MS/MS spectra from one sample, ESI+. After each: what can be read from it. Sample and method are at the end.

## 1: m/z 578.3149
strong (>30%): 201.1635 [C15H21+] 145.1011 [C11H13+] 159.1167 [C12H15+] 261.1844 [C17H25O2+] 131.0854 [C10H11+]
medium (5-30%): 119.0854 [C9H11+] 95.0854 [C7H11+] 105.0698 [C8H9+] 117.0697 [C9H9+] 133.1011 [C10H13+] 81.0699 [C6H9+] 93.0698 [C7H9+] 173.1324 [C13H17+] 107.0854 [C8H11+] 91.0541 [C7H7+] 121.1010 [C9H13+] 147.1167 [C11H15+] 202.1669 79.0543 [C6H7+] 67.0545 [C5H7+] 109.1011 [C8H13+] 135.1166 [C10H15+] 85.0648 [C5H9O+]
weak (<5%): 146.1042 69.0701 [C5H9+] 321.2052 [C19H29O4+] 161.1325 160.1203
Likely formula C27H44O12 ([M+NH4]+, ion C27H48NO12+). Observed at 346 s.

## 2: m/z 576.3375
strong (>30%): 201.1635 [C15H21+] 259.2052 [C18H27O+] 241.1950 [C18H25+] 145.1011 [C11H13+] 185.1324 [C14H17+] 159.1168 [C12H15+] 133.1011 [C10H13+] 319.2262 [C20H31O3+] 119.0854 [C9H11+] 95.0855 [C7H11+] 147.1167 [C11H15+] 131.0855 [C10H11+] 81.0700 [C6H9+]
medium (5-30%): 199.1478 [C15H19+] 171.1168 [C13H15+] 93.0698 [C7H9+] 105.0698 [C8H9+] 379.2479 [C22H35O5+] 107.0854 [C8H11+] 173.1324 [C13H17+] 157.1011 [C12H13+] 85.0648 [C5H9O+] 121.1011 [C9H13+] 109.1012 [C8H13+] 135.1167 [C10H15+] 143.0854 [C11H11+] 161.1324 [C12H17+] 117.0698 [C9H9+]
Likely formula C28H46O11 ([M+NH4]+, ion C28H50NO11+). Observed at 347 s.

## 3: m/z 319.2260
strong (>30%): 81.0699 [C6H9+] 301.2153 [C20H29O2+ (loss of H2O)] 137.0596 [C8H9O2+] 163.1479 [C12H19+] 319.2256 [precursor] 95.0854 [C7H11+] 121.1011 [C9H13+] 109.0648 [C7H9O+] 93.0698 [C7H9+] 131.0855 [C10H11+] 67.0545 [C5H7+] 119.0854 [C9H11+] 133.1010 [C10H13+] 107.0854 [C8H11+] 127.0753 [C7H11O2+]
medium (5-30%): 109.1010 [C8H13+] 69.0701 [C5H9+] 79.0543 [C6H7+] 83.0855 [C6H11+] 145.1011 [C11H13+] 283.2047 [C20H27O+ (loss of 2 H2O)] 189.1635 [C14H21+] 173.1322 [C13H17+] 105.0698 [C8H9+] 159.1167 [C12H15+] 147.1166 [C11H15+] 161.1324 [C12H17+] 91.0541 [C7H7+]
Ion formula C20H31O3+; adduct and structure open. Observed at 347 s.

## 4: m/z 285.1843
strong (>30%): 285.1841 [precursor] 81.0700 [C6H9+] 95.0854 [C7H11+] 135.1167 [C10H15+] 93.0698 [C7H9+] 85.0648 [C5H9O+] 109.1011 [C8H13+] 131.0853 [C10H11+] 89.0596
medium (5-30%): 119.0853 [C9H11+] 91.0542 [C7H7+] 171.1163 [C13H15+] 157.1015 [C12H13+] 267.1730 [C19H23O+ (loss of H2O)] 121.1011 [C9H13+] 143.0854 [C11H11+] 117.0697 [C9H9+] 69.0702 [C5H9+] 149.1326 [C11H17+] 107.0854 [C8H11+] 105.0695 [C8H9+] 79.0542 [C6H7+] 67.0543 [C5H7+] 129.0692 [C10H9+] 133.1008 [C10H13+] 147.1169 [C11H15+] 83.0854 [C6H11+] 225.1636 [C17H21+ (loss of C2H4O2)]
Ion formula C19H25O2+; adduct and structure open. Observed at 348 s.

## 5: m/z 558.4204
strong (>30%): 89.0596 [C4H9O2+] 133.0858 [C6H13O3+] 71.0857 [C5H11+]
medium (5-30%): 85.1012 [C6H13+] 57.0703 [C4H9+] 177.1119 [C8H17O4+] 87.0439 [C4H7O2+] 117.0909 [C6H13O2+] 73.0649 [C4H9O+] 215.2002 [C13H27O2+]
weak (<5%): 155.0703 69.0701 [C5H9+] 447.3482 171.1736 [C11H23O+] 127.1484 [C9H19+] 121.1010 171.1379 81.0700 95.0855 541.3906 119.0855 93.0697 147.1166 109.1010 131.0701 [C6H11O3+] 156.0736 83.0855 [C6H11+] 67.0544
Level 3: related to the [M+NH4]+ ion of Polidocanol, CCCCCCCCCCCCOCCOCCOCCOCCOCCOCCOCCOCCOCCO, with -C3H6 (-42.0470 Da). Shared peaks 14, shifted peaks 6. Ion C27H60NO10+, neutral C27H56O10. Probably C3H6 fewer (shorter chain); the site is not known. The formula is firmer than the structure. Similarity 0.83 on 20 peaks. Observed at 348 s.

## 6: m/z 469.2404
strong (>30%): 469.2404 [precursor] 89.0596 [C4H9O2+] 69.0337 [C4H5O+] 409.2194 [C20H34NaO7+ (loss of C2H4O2)] 133.1010 [C10H13+] 107.0854 [C8H11+] 151.1116 [C10H15O+]
medium (5-30%): 133.0857 [C6H13O3+] 105.0698 [C8H9+] 57.0703 [C4H9+] 71.0857 [C5H11+] 81.0699 [C6H9+] 349.1982 [C18H30NaO5+] 91.0541 [C7H7+] 85.1012 [C6H13+] 93.0698 [C7H9+] 67.0545 [C5H7+] 95.0854 [C7H11+] 211.1324 [C12H19O3+] 271.1530 [C14H23O5+] 79.0543 [C6H7+] 177.1122 [C8H17O4+] 293.1353 [C14H22NaO5+] 123.1166 [C9H15+] 109.1011 [C8H13+] 121.1010 [C9H13+] 129.0544 [C6H9O3+] 410.2223
Likely formula C22H38O9 ([M+Na]+, ion C22H38NaO9+). Observed at 349 s.

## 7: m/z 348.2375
strong (>30%): 199.1690 [C12H23O2+] 95.0854 [C7H11+]
medium (5-30%): 151.1480 [C11H19+] 81.0699 [C6H9+] 109.1011 [C8H13+] 67.0545 [C5H7+]
weak (<5%): 271.1895 211.1690 96.0887 69.0701 71.0857 89.0596 110.1044 57.0702 85.1010 83.0856 152.1514 192.1825
Ion formula C17H34NO6+; adduct and structure open. Observed at 349 s.

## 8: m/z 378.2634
strong (>30%): 91.0541 [C7H7+] 67.0545 [C5H7+] 117.0697 [C9H9+] 93.0698 [C7H9+] 131.0854 [C10H11+] 79.0543 [C6H7+] 81.0699 [C6H9+] 145.1010 [C11H13+] 119.0854 [C9H11+] 105.0698 [C8H9+] 143.0854 [C11H11+] 169.1010 [C13H13+] 95.0854 [C7H11+] 129.0697 [C10H9+] 141.0697 [C11H9+] 107.0854 [C8H11+] 69.0701 [C5H9+] 133.1010 [C10H13+] 159.1167 [C12H15+] 157.1011 [C12H13+]
medium (5-30%): 109.1011 [C8H13+] 155.0854 [C12H11+] 171.1167 [C13H15+] 183.1166 [C14H15+] 147.0802 [C10H11O+] 121.1011 [C9H13+] 181.1009 [C14H13+] 147.1166 [C11H15+]
Likely formula C22H32O4 ([M+NH4]+, ion C22H36NO4+). Observed at 350 s.
Candidates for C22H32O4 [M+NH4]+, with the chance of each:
41% Iloprost, CC#CCC(C)C(O)C=CC1C(O)CC2CC(=CCCCC(=O)O)CC21
59% none of these

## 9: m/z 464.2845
strong (>30%): 69.0338 [C4H5O+] 271.1535 [C14H23O5+] 151.1117 [C10H15O+] 133.1011 [C10H13+]
medium (5-30%): 107.0855 [C8H11+] 211.1327 [C12H19O3+] 129.0545 [C6H9O3+] 105.0698 [C8H9+] 81.0699 [C6H9+] 91.0542 [C7H7+] 109.1011 [C8H13+] 67.0545 [C5H7+] 93.0698 [C7H9+] 95.0854 [C7H11+] 111.0804 [C7H11O+] 123.1166 [C9H15+]
weak (<5%): 149.0961 [C10H13O+] 447.3483 83.0856 79.0544 401.1660 121.1011 151.0758 69.0701 81.0336 272.1565 55.0547 147.1165
Likely formula C22H38O9 ([M+NH4]+, ion C22H42NO9+). Observed at 350 s.

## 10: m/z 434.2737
strong (>30%): 199.1691 [C12H23O2+] 177.1637 [C13H21+] 95.0854 [C7H11+] 121.1011 [C9H13+] 89.0597 [C4H9O2+] 81.0700 [C6H9+]
medium (5-30%): 135.1167 [C10H15+] 133.0858 [C6H13O3+] 107.0854 [C8H11+] 93.0698 [C7H9+] 109.1011 [C8H13+] 200.1723 71.0857 [C5H11+] 67.0545 [C5H7+] 237.1847 [C15H25O2+] 57.0703 [C4H9+] 79.0543 [C6H7+] 87.0441 [C4H7O2+] 149.1325 [C11H17+] 297.2055 [C17H29O4+] 85.1012 [C6H13+] 177.1123 [C8H17O4+]
weak (<5%): 69.0702 [C5H9+] 83.0855 178.1668 123.1167 155.1431 55.0547
Likely formula C21H36O8 ([M+NH4]+, ion C21H40NO8+). Class: Carboxylic acids and derivatives. Observed at 352 s.

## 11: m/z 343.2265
strong (>30%): 93.0698 [C7H9+] 91.0541 [C7H7+] 67.0545 [C5H7+] 81.0699 [C6H9+] 131.0854 [C10H11+] 79.0543 [C6H7+] 105.0698 [C8H9+] 119.0854 [C9H11+] 95.0854 [C7H11+] 117.0697 [C9H9+] 143.0854 [C11H11+] 129.0697 [C10H9+] 107.0854 [C8H11+] 145.1010 [C11H13+] 133.1010 [C10H13+] 169.1010 [C13H13+] 109.1011 [C8H13+] 343.2264 [precursor] 325.2158 [C22H29O2+ (loss of H2O)] 147.0803 [C10H11O+] 121.1010 [C9H13+] 147.1167 [C11H15+] 171.1167 [C13H15+] 157.1010 [C12H13+] 159.1167 [C12H15+] 69.0701 [C5H9+] 141.0697 [C11H9+]
medium (5-30%): 189.1272 [C13H17O+]
Ion formula C22H31O3+; adduct and structure open. Observed at 354 s.

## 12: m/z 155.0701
strong (>30%): 95.0490 [C6H7O+ (loss of C2H4O2)]
medium (5-30%): 155.0701 [precursor] 127.0752 [C7H11O2+ (loss of CO)] 97.0647 [C6H9O+ (loss of C2H2O2)] 125.0596 [C7H9O2+ (loss of CH2O)] 71.0493 [C4H7O+ (loss of C4H4O2)] 67.0545 [C5H7+ (loss of C3H4O3)]
weak (<5%): 81.0335 [C5H5O+ (loss of C3H6O2)] 112.0517 96.0522 123.0440 65.0388 96.0570 113.9636 124.0520 79.0543 111.0438 72.9373 75.0441 82.0413 140.0468
Ion formula C8H11O3+; adduct and structure open. Observed at 356 s.

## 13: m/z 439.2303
strong (>30%): 439.2290 [precursor] 379.2086 [C19H32NaO6+ (loss of C2H4O2)] 319.1874 [C17H28NaO4+] 121.1010 [C9H13+] 177.1636 [C13H21+] 95.0854 [C7H11+] 107.0854 [C8H11+]
medium (5-30%): 135.1166 [C10H15+] 81.0699 [C6H9+] 93.0698 [C7H9+] 79.0543 [C6H7+] 109.1011 [C8H13+] 155.0701 [C8H11O3+] 380.2119 67.0545 [C5H7+] 99.0439 [C5H7O2+] 259.1664 [C15H24NaO2+] 149.1324 [C11H17+] 69.0701 [C5H9+] 352.2455 128.0317 142.0974 237.1847 [C15H25O2+] 83.0856 [C6H11+]
weak (<5%): 97.1011 [C7H13+] 320.1911 95.0490 [C6H7O+] 55.0546 [C4H7+]
Likely formula C21H36O8 ([M+Na]+, ion C21H36NaO8+). Class: Carboxylic acids and derivatives. Observed at 356 s.

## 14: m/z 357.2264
strong (>30%): 95.0854 [C7H11+] 121.1010 [C9H13+] 107.0854 [C8H11+] 177.1636 [C13H21+] 81.0699 [C6H9+] 93.0698 [C7H9+] 135.1166 [C10H15+] 79.0543 [C6H7+]
medium (5-30%): 109.1011 [C8H13+] 67.0545 [C5H7+] 69.0701 [C5H9+] 149.1323 [C11H17+] 83.0855 [C6H11+] 55.0546 [C4H7+] 97.1011 [C7H13+] 91.0541 [C7H7+] 57.0703 [C4H9+] 99.0803 [C6H11O+] 105.0698 [C8H9+] 237.1845 [C15H25O2+] 341.2579
weak (<5%): 147.1167 [C11H15+] 119.0853 [C9H11+] 178.1667 133.1010 [C10H13+] 69.0338 [C4H5O+] 122.1043 123.1167
Likely formula C19H32O6 ([M+H]+, ion C19H33O6+). Observed at 359 s.

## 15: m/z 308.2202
strong (>30%): 192.1381 [C12H18NO+] 290.2108 [C18H28NO2+ (loss of H2O)] 164.1069 [C10H14NO+] 165.1273 [C11H17O+]
medium (5-30%): 308.2233 [precursor] 71.0857 [C5H11+] 107.0854 [C8H11+] 125.0960 [C8H13O+] 99.0803 [C6H11O+] 97.1011 [C7H13+] 81.0699 [C6H9+] 67.0545 [C5H7+] 289.2155 79.0543 [C6H7+] 291.2145 138.1275 [C9H16N+] 109.0648 [C7H9O+] 135.0804 [C9H11O+] 262.2163 [C17H28NO+ (loss of CH2O2)] 189.1120 93.0698 [C7H9+] 109.1010 [C8H13+] 95.0854 [C7H11+] 166.1308 80.0495 [C5H6N+] 153.0911 [C9H13O2+] 55.0546 [C4H7+] 193.1414
Ion formula C18H30NO3+; adduct and structure open. Observed at 360 s.

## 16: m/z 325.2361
strong (>30%): 307.2260 [C19H31O3+ (loss of H2O)] 165.1272 [C11H17O+] 289.2156 [C19H29O2+ (loss of 2 H2O)]
medium (5-30%): 71.0857 [C5H11+] 261.2206 [C18H29O+ (loss of CH2O2 + H2O)] 99.0803 [C6H11O+] 81.0699 [C6H9+] 95.0854 [C7H11+] 181.1585 [C12H21O+] 109.0647 [C7H9O+] 93.0698 [C7H9+] 119.0853 [C9H11+] 107.0854 [C8H11+] 121.1010 [C9H13+] 105.0697 [C8H9+] 69.0700 [C5H9+] 79.0543 [C6H7+] 251.1635 308.2294 177.1273 [C12H17O+] 131.0854 [C10H11+] 109.1012 [C8H13+] 139.1116 67.0545 [C5H7+] 133.1010 [C10H13+] 145.1010 [C11H13+] 169.1009 91.0540 [C7H7+]
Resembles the [M+H]+ spectrum of FA 18:2;O (m/z 297.2424); the precursor differs by +CO. 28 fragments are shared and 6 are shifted. Formula C19H32O4, [M+H]+. The scaffold is a hypothesis. Observed at 361 s.

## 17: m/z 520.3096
strong (>30%): 203.1793 [C15H23+] 147.1167 [C11H15+]
medium (5-30%): 133.1010 [C10H13+] 95.0854 [C7H11+] 121.1011 [C9H13+] 119.0854 [C9H11+] 107.0854 [C8H11+] 161.1324 [C12H17+] 81.0699 [C6H9+] 109.1011 [C8H13+] 263.2001 [C17H27O2+] 105.0698 [C8H9+] 93.0698 [C7H9+] 135.1166 [C10H15+] 79.0543 [C6H7+] 91.0541 [C7H7+] 67.0545 [C5H7+] 204.1826 175.1480 [C13H19+] 323.2209 [C19H31O4+] 89.0596 [C4H9O2+] 123.1167 [C9H15+] 184.0731 149.1325 [C11H17+]
weak (<5%): 69.0701 [C5H9+] 104.1068 383.2422 83.0856
C25H46NO10+ fits the precursor and fragments; [M+NH4]+ of C25H42O10. Structure not assigned. Observed at 363 s.

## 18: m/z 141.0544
strong (>30%): 109.0283 [C6H5O2+ (loss of CH4O)] 81.0336 [C5H5O+ (loss of C2H4O2)]
medium (5-30%): 113.0596 [C6H9O2+ (loss of CO)] 141.0545 [precursor] 71.0494 [C4H7O+ (loss of C3H2O2)] 53.0390 [C4H5+ (loss of C3H4O3)]
weak (<5%): 113.9636 110.0314 111.0439 85.0648 55.0183 55.0547 56.9652 72.9373 95.0491 131.9742 83.0493 67.0545 82.0368 90.9476 98.0360 99.0442
Likely formula C7H8O3 ([M+H]+, ion C7H9O3+). Observed at 364 s.

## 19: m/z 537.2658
strong (>30%): 537.2655 [precursor] 89.0597 [C4H9O2+] 477.2445 [C24H38NaO8+ (loss of C2H4O2)] 417.2244 [C22H34NaO6+] 357.2034 [C20H30NaO4+] 133.0859 [C6H13O3+]
medium (5-30%): 81.0700 [C6H9+] 95.0854 [C7H11+] 93.0698 [C7H9+] 119.0855 [C9H11+] 177.1121 [C8H17O4+] 121.1012 [C9H13+] 109.1011 [C8H13+] 57.0703 [C4H9+] 71.0858 [C5H11+] 105.0697 [C8H9+] 107.0853 [C8H11+] 87.0440 [C4H7O2+] 133.1008 [C10H13+] 67.0545 [C5H7+] 297.1816 [C18H26NaO2+] 135.1168 [C10H15+] 85.1012 [C6H13+] 147.1167 [C11H15+] 161.1323 [C12H17+] 73.0286 [C3H5O2+] 79.0543 [C6H7+] 275.1999 [C18H27O2+]
Likely formula C26H42O10 ([M+Na]+, ion C26H42NaO10+). Observed at 365 s.

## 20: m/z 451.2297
strong (>30%): 451.2286 [precursor] 391.2083 [C20H32NaO6+ (loss of C2H4O2)]
medium (5-30%): 331.1873 [C18H28NaO4+] 137.0960 [C9H13O+] 95.0854 [C7H11+] 119.0855 [C9H11+] 81.0699 [C6H9+] 133.1010 [C10H13+] 189.1635 [C14H21+] 89.0596 [C4H9O2+] 83.0492 [C5H7O+] 107.0854 [C8H11+] 57.0703 [C4H9+] 147.1169 [C11H15+] 93.0698 [C7H9+] 109.1012 [C8H13+] 91.0541 [C7H7+] 67.0545 [C5H7+] 105.0699 [C8H9+] 121.1009 [C9H13+] 71.0858 [C5H11+] 271.1664 [C16H24NaO2+] 79.0543 [C6H7+] 133.0858 [C6H13O3+] 88.0391 55.0546 [C4H7+] 392.2112 85.1012 [C6H13+]
Likely formula C22H36O8 ([M+Na]+, ion C22H36NaO8+). Observed at 365 s.
Candidates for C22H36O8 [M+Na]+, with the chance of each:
20% CCCCCCC(OC(C)=O)C1CCC2C(OC(C)=O)CCC(OC(C)=O)C2(O)O1
6% CC(=O)OCC1OC(O)C(C2CC(C)CCC2C(C)C)C(OC(C)=O)C1OC(C)=O
74% none of these

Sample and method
Organism: Homo sapiens
Instrument: Q Exactive
Study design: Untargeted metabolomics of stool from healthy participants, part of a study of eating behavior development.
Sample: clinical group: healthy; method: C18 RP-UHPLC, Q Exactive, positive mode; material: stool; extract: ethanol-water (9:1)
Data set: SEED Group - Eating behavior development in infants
